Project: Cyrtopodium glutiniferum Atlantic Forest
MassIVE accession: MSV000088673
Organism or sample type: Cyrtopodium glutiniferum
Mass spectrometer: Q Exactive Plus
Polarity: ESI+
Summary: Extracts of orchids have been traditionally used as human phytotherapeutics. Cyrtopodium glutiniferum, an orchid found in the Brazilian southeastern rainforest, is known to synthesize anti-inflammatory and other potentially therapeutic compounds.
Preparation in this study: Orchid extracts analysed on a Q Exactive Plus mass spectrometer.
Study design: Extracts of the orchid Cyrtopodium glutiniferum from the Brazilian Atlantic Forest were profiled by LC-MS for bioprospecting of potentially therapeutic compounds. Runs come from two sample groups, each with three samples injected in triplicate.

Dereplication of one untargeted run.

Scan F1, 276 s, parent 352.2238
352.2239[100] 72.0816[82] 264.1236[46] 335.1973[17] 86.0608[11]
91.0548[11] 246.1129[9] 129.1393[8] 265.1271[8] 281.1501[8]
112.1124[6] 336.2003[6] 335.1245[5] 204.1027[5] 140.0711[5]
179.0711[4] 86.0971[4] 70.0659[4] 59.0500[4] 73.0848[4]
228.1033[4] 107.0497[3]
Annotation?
Ion C18H30N3O4+, likely [M+H]+ of C18H29N3O4; structure open. Confidence 0.99.
Assigned peaks: 59.0500 = C3H7O+; 70.0659 = C4H8N+; 72.0816 = C4H10N+; 86.0608 = C4H8NO+; 86.0971 = C5H12N+; 91.0548 = C7H7+; 107.0497 = C7H7O+; 112.1124 = C7H14N+; 129.1393 = C7H17N2+; 140.0711 = C7H10NO2+; 179.0711 = C10H11O3+; 204.1027 = C12H14NO2+; 264.1236 = C14H18NO4+; 281.1501 = C14H21N2O4+; 335.1973 = C18H27N2O4+; 352.2239 = precursor

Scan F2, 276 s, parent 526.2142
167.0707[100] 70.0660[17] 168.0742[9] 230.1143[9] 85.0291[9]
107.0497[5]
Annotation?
Ion C21H36NO14+, likely [M+NH4]+ of C21H32O14; structure open. Confidence 0.98.
Assigned peaks: 85.0291 = C4H5O2+; 107.0497 = C7H7O+; 167.0707 = C9H11O3+

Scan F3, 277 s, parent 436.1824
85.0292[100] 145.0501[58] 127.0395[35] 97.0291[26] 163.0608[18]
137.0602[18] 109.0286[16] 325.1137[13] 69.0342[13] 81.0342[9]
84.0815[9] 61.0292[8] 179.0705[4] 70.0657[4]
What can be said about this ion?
Ion formula C18H30NO11+; adduct and structure open. Confidence 1.00.
Assigned peaks: 61.0292 = C2H5O2+; 69.0342 = C4H5O+; 81.0342 = C5H5O+; 85.0292 = C4H5O2+; 97.0291 = C5H5O2+; 109.0286 = C6H5O2+; 127.0395 = C6H7O3+; 137.0602 = C8H9O2+; 145.0501 = C6H9O4+; 163.0608 = C6H11O5+; 179.0705 = C10H11O3+; 325.1137 = C12H21O10+

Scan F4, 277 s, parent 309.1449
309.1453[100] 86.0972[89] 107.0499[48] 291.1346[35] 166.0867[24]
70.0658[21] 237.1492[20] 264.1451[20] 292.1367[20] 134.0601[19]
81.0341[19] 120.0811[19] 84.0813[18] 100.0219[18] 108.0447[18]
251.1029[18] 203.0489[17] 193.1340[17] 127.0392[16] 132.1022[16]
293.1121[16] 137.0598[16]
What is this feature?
Ion formula C15H21N2O5+; adduct and structure open. Confidence 0.99.
Assigned peaks: 70.0658 = C4H8N+; 81.0341 = C5H5O+; 84.0813 = C5H10N+; 86.0972 = C5H12N+; 107.0499 = C7H7O+; 108.0447 = C6H6NO+; 120.0811 = C8H10N+; 127.0392 = C6H7O3+; 132.1022 = C6H14NO2+; 134.0601 = C8H8NO+; 137.0598 = C8H9O2+; 166.0867 = C9H12NO2+; 193.1340 = C11H17N2O+; 237.1492 = C14H21O3+; 251.1029 = C12H15N2O4+; 291.1346 = C15H19N2O4+; 309.1453 = precursor

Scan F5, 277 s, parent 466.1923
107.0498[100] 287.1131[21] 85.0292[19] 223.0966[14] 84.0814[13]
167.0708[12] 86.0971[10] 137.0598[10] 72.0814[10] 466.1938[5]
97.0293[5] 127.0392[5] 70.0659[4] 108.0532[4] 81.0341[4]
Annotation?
Ion C19H32NO12+, likely [M+NH4]+ of C19H28O12; structure open. Confidence 0.99.
Assigned peaks: 81.0341 = C5H5O+; 85.0292 = C4H5O2+; 97.0293 = C5H5O2+; 107.0498 = C7H7O+; 127.0392 = C6H7O3+; 137.0598 = C8H9O2+; 167.0708 = C9H11O3+; 223.0966 = C12H15O4+; 287.1131 = C13H19O7+; 466.1938 = precursor

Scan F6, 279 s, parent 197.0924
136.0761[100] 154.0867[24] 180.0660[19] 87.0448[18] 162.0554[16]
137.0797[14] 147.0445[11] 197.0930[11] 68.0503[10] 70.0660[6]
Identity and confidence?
Ion C9H13N2O3+, likely [M+H]+ of C9H12N2O3; structure open. Confidence 0.90.
Assigned peaks: 68.0503 = C4H6N+; 70.0660 = C4H8N+; 87.0448 = C4H7O2+; 136.0761 = C8H10NO+; 154.0867 = C8H12NO2+; 162.0554 = C9H8NO2+; 180.0660 = C9H10NO3+; 197.0930 = precursor
Possible structures for C9H12N2O3 [M+H]+ (probability): NC(=O)c1ccn(CCCC(=O)O)c1 (in silico), p=10%; NC(=O)c1cccn1CCCC(=O)O (in silico), p=4%; none of these, p=86%

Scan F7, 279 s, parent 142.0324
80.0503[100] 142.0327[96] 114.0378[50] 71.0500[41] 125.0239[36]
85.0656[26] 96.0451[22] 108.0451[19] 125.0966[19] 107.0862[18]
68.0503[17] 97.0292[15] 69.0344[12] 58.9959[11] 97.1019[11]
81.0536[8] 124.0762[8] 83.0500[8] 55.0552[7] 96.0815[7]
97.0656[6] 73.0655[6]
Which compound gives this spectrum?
Ion formula C6H8NOS+; adduct and structure open. Confidence 0.95.
Assigned peaks: 55.0552 = C4H7+; 58.9959 = C2H3S+; 68.0503 = C4H6N+; 69.0344 = C4H5O+; 71.0500 = C4H7O+; 80.0503 = C5H6N+; 83.0500 = C5H7O+; 96.0451 = C5H6NO+; 108.0451 = C6H6NO+; 114.0378 = C5H8NS+; 142.0327 = precursor

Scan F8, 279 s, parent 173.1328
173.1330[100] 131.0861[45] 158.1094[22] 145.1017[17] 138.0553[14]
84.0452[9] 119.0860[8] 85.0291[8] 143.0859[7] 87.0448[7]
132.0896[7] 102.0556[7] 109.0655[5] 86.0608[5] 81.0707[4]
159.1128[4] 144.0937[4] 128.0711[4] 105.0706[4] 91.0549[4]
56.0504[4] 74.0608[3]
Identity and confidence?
Ion formula C13H17+; adduct and structure open. Confidence 1.00.
Assigned peaks: 81.0707 = C6H9+; 91.0549 = C7H7+; 105.0706 = C8H9+; 119.0860 = C9H11+; 131.0861 = C10H11+; 143.0859 = C11H11+; 145.1017 = C11H13+; 158.1094 = C12H14+•; 173.1330 = precursor

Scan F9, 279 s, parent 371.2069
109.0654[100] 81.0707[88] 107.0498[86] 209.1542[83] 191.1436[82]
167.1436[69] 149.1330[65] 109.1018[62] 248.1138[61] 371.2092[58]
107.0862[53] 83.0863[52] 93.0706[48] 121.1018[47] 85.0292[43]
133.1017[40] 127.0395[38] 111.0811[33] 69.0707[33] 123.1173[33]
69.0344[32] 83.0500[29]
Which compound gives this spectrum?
Ion formula C19H31O7+; adduct and structure open. Confidence 1.00.
Assigned peaks: 69.0344 = C4H5O+; 69.0707 = C5H9+; 81.0707 = C6H9+; 83.0500 = C5H7O+; 83.0863 = C6H11+; 85.0292 = C4H5O2+; 93.0706 = C7H9+; 107.0498 = C7H7O+; 107.0862 = C8H11+; 109.0654 = C7H9O+; 109.1018 = C8H13+; 111.0811 = C7H11O+; 121.1018 = C9H13+; 123.1173 = C9H15+; 127.0395 = C6H7O3+; 133.1017 = C10H13+; 149.1330 = C11H17+; 167.1436 = C11H19O+; 191.1436 = C13H19O+; 209.1542 = C13H21O2+; 371.2092 = precursor

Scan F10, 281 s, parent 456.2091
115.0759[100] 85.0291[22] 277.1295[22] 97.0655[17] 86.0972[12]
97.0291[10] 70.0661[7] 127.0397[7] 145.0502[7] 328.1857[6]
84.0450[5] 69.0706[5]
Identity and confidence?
Ion C18H34NO12+, likely [M+NH4]+ of C18H30O12; structure open. Confidence 0.96.
Assigned peaks: 69.0706 = C5H9+; 85.0291 = C4H5O2+; 97.0291 = C5H5O2+; 97.0655 = C6H9O+; 115.0759 = C6H11O2+; 127.0397 = C6H7O3+; 145.0502 = C6H9O4+; 277.1295 = C12H21O7+

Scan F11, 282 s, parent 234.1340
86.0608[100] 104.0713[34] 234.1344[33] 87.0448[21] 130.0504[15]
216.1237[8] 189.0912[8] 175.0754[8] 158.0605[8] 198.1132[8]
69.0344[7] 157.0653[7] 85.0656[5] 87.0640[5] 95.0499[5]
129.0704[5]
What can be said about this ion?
[M+H]+ of Hopantenic acid (C10H19NO5); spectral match. OC(=O)CCCNC(=O)C(O)C(C)(C)CO.
Assigned peaks: 69.0344 = C4H5O+; 85.0656 = C5H9O+; 86.0608 = C4H8NO+; 87.0448 = C4H7O2+ (piece *CCCC(=O)O); 95.0499 = C6H7O+; 104.0713 = C4H10NO2+ (piece *NCCCC(=O)O); 130.0504 = C5H8NO3+ (piece *C(=O)NCCCC(=O)O); 198.1132 = C10H16NO3+; 216.1237 = C10H18NO4+; 234.1344 = precursor

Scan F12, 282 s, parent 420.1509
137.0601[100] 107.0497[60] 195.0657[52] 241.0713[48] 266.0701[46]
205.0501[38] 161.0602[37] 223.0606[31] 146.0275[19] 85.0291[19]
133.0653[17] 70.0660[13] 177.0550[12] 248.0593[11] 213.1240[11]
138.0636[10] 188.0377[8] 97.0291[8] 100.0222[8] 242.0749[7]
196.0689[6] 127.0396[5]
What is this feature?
Ion C17H26NO11+, likely [M+NH4]+ of C17H22O11; structure open. Confidence 1.00.
Assigned peaks: 85.0291 = C4H5O2+; 97.0291 = C5H5O2+; 107.0497 = C7H7O+; 127.0396 = C6H7O3+; 133.0653 = C9H9O+; 137.0601 = C8H9O2+; 161.0602 = C10H9O2+; 177.0550 = C10H9O3+; 195.0657 = C10H11O4+; 205.0501 = C11H9O4+; 223.0606 = C11H11O5+; 241.0713 = C11H13O6+

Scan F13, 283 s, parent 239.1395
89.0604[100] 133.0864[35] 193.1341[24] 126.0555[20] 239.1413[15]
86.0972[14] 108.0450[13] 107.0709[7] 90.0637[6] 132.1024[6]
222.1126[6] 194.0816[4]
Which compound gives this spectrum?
Ion formula C12H19N2O3+; adduct and structure open. Confidence 0.99.
Assigned peaks: 86.0972 = C5H12N+; 107.0709 = C4H11O3+; 108.0450 = C6H6NO+; 126.0555 = C6H8NO2+; 132.1024 = C6H14NO2+; 193.1341 = C11H17N2O+; 194.0816 = C10H12NO3+; 239.1413 = precursor

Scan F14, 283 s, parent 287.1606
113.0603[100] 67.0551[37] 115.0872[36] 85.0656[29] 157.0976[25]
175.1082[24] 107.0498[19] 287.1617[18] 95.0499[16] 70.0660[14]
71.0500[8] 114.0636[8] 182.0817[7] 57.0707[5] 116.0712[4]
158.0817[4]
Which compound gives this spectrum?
Ion C13H23N2O5+, likely [M+H]+ of C13H22N2O5; structure open. Confidence 1.00.
Assigned peaks: 57.0707 = C4H9+; 67.0551 = C5H7+; 70.0660 = C4H8N+; 71.0500 = C4H7O+; 85.0656 = C5H9O+; 95.0499 = C6H7O+; 107.0498 = C7H7O+; 113.0603 = C6H9O2+; 115.0872 = C5H11N2O+; 116.0712 = C5H10NO2+; 157.0976 = C7H13N2O2+; 158.0817 = C7H12NO3+; 175.1082 = C7H15N2O3+; 182.0817 = C9H12NO3+; 287.1617 = precursor
Possible structures for C13H22N2O5 [M+H]+ (probability): CC(=O)NC(CCCNC(=O)C=C(C)CCO)C(=O)O (in silico), p=7%; CC(=O)NC(C=O)CCCN(O)C(=O)C=C(C)CCO (in silico), p=3%; none of these, p=90%

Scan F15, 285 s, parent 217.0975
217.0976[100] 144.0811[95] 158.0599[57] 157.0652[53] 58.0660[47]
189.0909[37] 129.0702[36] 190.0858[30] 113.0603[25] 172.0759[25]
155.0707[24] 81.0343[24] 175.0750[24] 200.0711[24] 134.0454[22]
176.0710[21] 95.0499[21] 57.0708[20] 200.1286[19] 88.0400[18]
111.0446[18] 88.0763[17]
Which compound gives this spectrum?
Ion formula C12H13N2O2+; adduct and structure open. Confidence 0.97.
Assigned peaks: 57.0708 = C4H9+; 58.0660 = C3H8N+; 81.0343 = C5H5O+; 88.0400 = C3H6NO2+; 95.0499 = C6H7O+; 111.0446 = C6H7O2+; 113.0603 = C6H9O2+; 129.0702 = C10H9+; 144.0811 = C10H10N+; 157.0652 = C11H9O+; 158.0599 = C10H8NO+; 172.0759 = C11H10NO+; 176.0710 = C10H10NO2+; 200.0711 = C12H10NO2+; 217.0976 = precursor

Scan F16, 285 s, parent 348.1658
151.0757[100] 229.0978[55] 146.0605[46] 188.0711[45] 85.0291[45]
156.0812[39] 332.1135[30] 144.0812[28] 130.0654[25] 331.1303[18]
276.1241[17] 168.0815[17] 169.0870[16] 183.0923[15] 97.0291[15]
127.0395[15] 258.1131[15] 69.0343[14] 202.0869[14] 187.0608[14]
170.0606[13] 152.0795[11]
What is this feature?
Ion formula C15H26NO8+; adduct and structure open. Confidence 0.99.
Assigned peaks: 69.0343 = C4H5O+; 85.0291 = C4H5O2+; 97.0291 = C5H5O2+; 127.0395 = C6H7O3+; 151.0757 = C9H11O2+; 156.0812 = C11H10N+; 168.0815 = C12H10N+; 169.0870 = C9H13O3+; 170.0606 = C11H8NO+; 187.0608 = C8H11O5+; 188.0711 = C11H10NO2+; 202.0869 = C12H12NO2+; 258.1131 = C15H16NO3+; 276.1241 = C15H18NO4+

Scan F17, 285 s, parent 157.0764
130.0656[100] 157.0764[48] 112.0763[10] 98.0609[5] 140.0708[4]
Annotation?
Ion C10H9N2+, likely [M+H]+ of C10H8N2; structure open. Confidence 0.97.
Assigned peaks: 130.0656 = C9H8N+; 157.0764 = precursor

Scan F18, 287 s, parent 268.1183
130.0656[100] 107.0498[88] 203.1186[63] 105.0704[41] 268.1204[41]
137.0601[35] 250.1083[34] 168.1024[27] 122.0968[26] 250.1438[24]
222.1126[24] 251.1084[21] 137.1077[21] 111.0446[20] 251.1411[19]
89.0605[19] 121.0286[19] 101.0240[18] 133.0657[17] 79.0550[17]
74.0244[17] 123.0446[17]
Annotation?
Ion C13H18NO5+, likely [M+H]+ of C13H17NO5; structure open. Confidence 0.93.
Assigned peaks: 74.0244 = C2H4NO2+; 79.0550 = C6H7+; 89.0605 = C4H9O2+; 101.0240 = C4H5O3+; 105.0704 = C8H9+; 107.0498 = C7H7O+; 111.0446 = C6H7O2+; 121.0286 = C7H5O2+; 122.0968 = C8H12N+; 123.0446 = C7H7O2+; 130.0656 = C9H8N+; 133.0657 = C9H9O+; 137.0601 = C8H9O2+; 168.1024 = C9H14NO2+; 222.1126 = C12H16NO3+; 250.1083 = C13H16NO4+; 268.1204 = precursor

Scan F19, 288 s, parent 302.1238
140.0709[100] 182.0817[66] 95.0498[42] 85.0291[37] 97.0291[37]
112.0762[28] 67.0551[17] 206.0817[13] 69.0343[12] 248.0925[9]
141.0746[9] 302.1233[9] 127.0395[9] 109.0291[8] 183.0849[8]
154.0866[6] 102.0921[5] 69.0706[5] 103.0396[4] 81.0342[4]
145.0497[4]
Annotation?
Ion formula C13H20NO7+; adduct and structure open. Confidence 1.00.
Assigned peaks: 67.0551 = C5H7+; 69.0343 = C4H5O+; 69.0706 = C5H9+; 81.0342 = C5H5O+; 85.0291 = C4H5O2+; 95.0498 = C6H7O+; 97.0291 = C5H5O2+; 102.0921 = C5H12NO+; 103.0396 = C4H7O3+; 109.0291 = C6H5O2+; 112.0762 = C6H10NO+; 127.0395 = C6H7O3+; 140.0709 = C7H10NO2+; 145.0497 = C6H9O4+; 154.0866 = C8H12NO2+; 182.0817 = C9H12NO3+; 206.0817 = C11H12NO3+; 248.0925 = C13H14NO4+; 302.1233 = precursor

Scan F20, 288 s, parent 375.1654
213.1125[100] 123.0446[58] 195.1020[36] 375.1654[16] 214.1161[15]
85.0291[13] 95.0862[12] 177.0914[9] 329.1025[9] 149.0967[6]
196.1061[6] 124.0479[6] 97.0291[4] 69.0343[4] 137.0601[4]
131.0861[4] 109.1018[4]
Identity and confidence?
Ion C17H27O9+, likely [M+H]+ of C17H26O9; structure open. Confidence 0.96.
Assigned peaks: 69.0343 = C4H5O+; 85.0291 = C4H5O2+; 95.0862 = C7H11+; 97.0291 = C5H5O2+; 109.1018 = C8H13+; 123.0446 = C7H7O2+; 131.0861 = C10H11+; 137.0601 = C8H9O2+; 149.0967 = C10H13O+; 177.0914 = C11H13O2+; 195.1020 = C11H15O3+; 213.1125 = C11H17O4+; 375.1654 = precursor

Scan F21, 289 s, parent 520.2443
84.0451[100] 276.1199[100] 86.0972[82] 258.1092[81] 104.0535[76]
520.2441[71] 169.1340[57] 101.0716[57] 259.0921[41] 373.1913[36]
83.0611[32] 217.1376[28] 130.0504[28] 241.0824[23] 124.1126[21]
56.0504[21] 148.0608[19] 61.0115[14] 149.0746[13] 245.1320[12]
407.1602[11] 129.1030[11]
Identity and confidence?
Ion C21H38N5O8S+, likely [M+H]+ of C21H37N5O8S; structure open. Confidence 1.00.
Assigned peaks: 56.0504 = C3H6N+; 61.0115 = C2H5S+; 83.0611 = C4H7N2+; 84.0451 = C4H6NO+; 86.0972 = C5H12N+; 101.0716 = C4H9N2O+; 104.0535 = C4H10NS+; 124.1126 = C8H14N+; 129.1030 = C6H13N2O+; 130.0504 = C5H8NO3+; 148.0608 = C5H10NO4+; 149.0746 = C5H13N2OS+; 169.1340 = C9H17N2O+; 217.1376 = C10H21N2OS+; 241.0824 = C10H13N2O5+; 258.1092 = C10H16N3O5+; 259.0921 = C14H15N2OS+; 276.1199 = C10H18N3O6+; 520.2441 = precursor
Possible structures for C21H37N5O8S [M+H]+ (probability): CCC(C)C(N)C(=O)NC(CCSC)C(=O)NC(CCC(N)=O)C(=O)NC(CCC(=O)O)C(=O)O (in silico), p=13%; none of these, p=87%

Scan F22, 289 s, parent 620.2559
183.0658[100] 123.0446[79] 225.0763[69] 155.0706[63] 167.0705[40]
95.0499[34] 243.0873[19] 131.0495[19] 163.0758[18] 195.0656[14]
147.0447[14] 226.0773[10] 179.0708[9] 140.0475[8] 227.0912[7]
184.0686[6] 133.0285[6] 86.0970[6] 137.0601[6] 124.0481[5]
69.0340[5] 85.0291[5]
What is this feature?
Ion C27H42NO15+, likely [M+NH4]+ of C27H38O15; structure open. Confidence 0.98.
Assigned peaks: 69.0340 = C4H5O+; 85.0291 = C4H5O2+; 95.0499 = C6H7O+; 123.0446 = C7H7O2+; 131.0495 = C9H7O+; 133.0285 = C8H5O2+; 137.0601 = C8H9O2+; 147.0447 = C9H7O2+; 155.0706 = C8H11O3+; 163.0758 = C10H11O2+; 167.0705 = C9H11O3+; 179.0708 = C10H11O3+; 183.0658 = C9H11O4+; 195.0656 = C10H11O4+; 225.0763 = C11H13O5+; 243.0873 = C11H15O6+
Possible structures for C27H38O15 [M+NH4]+ (probability): COc1cc(C(O)C(CO)Oc2c(OC)cc(C(O)C(O)CO)cc2OC)ccc1OC1OC(CO)C(O)C(O)C1O (in silico), p=9%; COc1cc(C(OC2OC(CO)C(O)C(O)C2O)C(CO)Oc2c(OC)cc(C(O)C(O)CO)cc2OC)ccc1O (in silico), p=5%; none of these, p=86%

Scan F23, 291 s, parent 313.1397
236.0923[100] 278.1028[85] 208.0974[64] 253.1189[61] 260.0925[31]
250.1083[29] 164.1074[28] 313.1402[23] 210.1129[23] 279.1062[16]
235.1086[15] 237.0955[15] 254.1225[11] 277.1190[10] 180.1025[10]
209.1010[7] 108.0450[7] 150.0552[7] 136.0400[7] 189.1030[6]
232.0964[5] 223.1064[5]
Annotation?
Ion formula C14H21N2O6+; adduct and structure open. Confidence 0.99.
Assigned peaks: 108.0450 = C6H6NO+; 136.0400 = C7H6NO2+; 150.0552 = C8H8NO2+; 164.1074 = C10H14NO+; 180.1025 = C10H14NO2+; 189.1030 = C11H13N2O+; 208.0974 = C11H14NO3+; 210.1129 = C11H16NO3+; 235.1086 = C12H15N2O3+; 236.0923 = C12H14NO4+; 250.1083 = C13H16NO4+; 253.1189 = C12H17N2O4+; 260.0925 = C14H14NO4+; 277.1190 = C14H17N2O4+; 278.1028 = C14H16NO5+; 313.1402 = precursor

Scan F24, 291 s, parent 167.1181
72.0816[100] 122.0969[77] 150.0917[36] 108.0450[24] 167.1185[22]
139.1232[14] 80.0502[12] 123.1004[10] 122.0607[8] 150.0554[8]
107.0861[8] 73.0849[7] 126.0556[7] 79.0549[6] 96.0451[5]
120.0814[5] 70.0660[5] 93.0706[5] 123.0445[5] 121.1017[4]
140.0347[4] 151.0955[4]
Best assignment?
Ion C9H15N2O+, likely [M+H]+ of C9H14N2O; structure open. Confidence 0.78.
Assigned peaks: 70.0660 = C4H8N+; 72.0816 = C4H10N+; 79.0549 = C6H7+; 80.0502 = C5H6N+; 93.0706 = C7H9+; 96.0451 = C5H6NO+; 107.0861 = C8H11+; 108.0450 = C6H6NO+; 120.0814 = C8H10N+; 122.0607 = C7H8NO+; 122.0969 = C8H12N+; 139.1232 = C8H15N2+; 150.0917 = C9H12NO+; 167.1185 = precursor

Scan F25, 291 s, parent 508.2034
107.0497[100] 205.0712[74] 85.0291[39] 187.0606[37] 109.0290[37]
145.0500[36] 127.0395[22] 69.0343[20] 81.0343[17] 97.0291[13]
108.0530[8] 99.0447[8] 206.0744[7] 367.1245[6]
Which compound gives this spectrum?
Ion C21H34NO13+, likely [M+NH4]+ of C21H30O13; structure open. Confidence 1.00.
Assigned peaks: 69.0343 = C4H5O+; 81.0343 = C5H5O+; 85.0291 = C4H5O2+; 97.0291 = C5H5O2+; 99.0447 = C5H7O2+; 107.0497 = C7H7O+; 109.0290 = C6H5O2+; 127.0395 = C6H7O3+; 145.0500 = C6H9O4+; 187.0606 = C8H11O5+; 205.0712 = C8H13O6+; 367.1245 = C14H23O11+
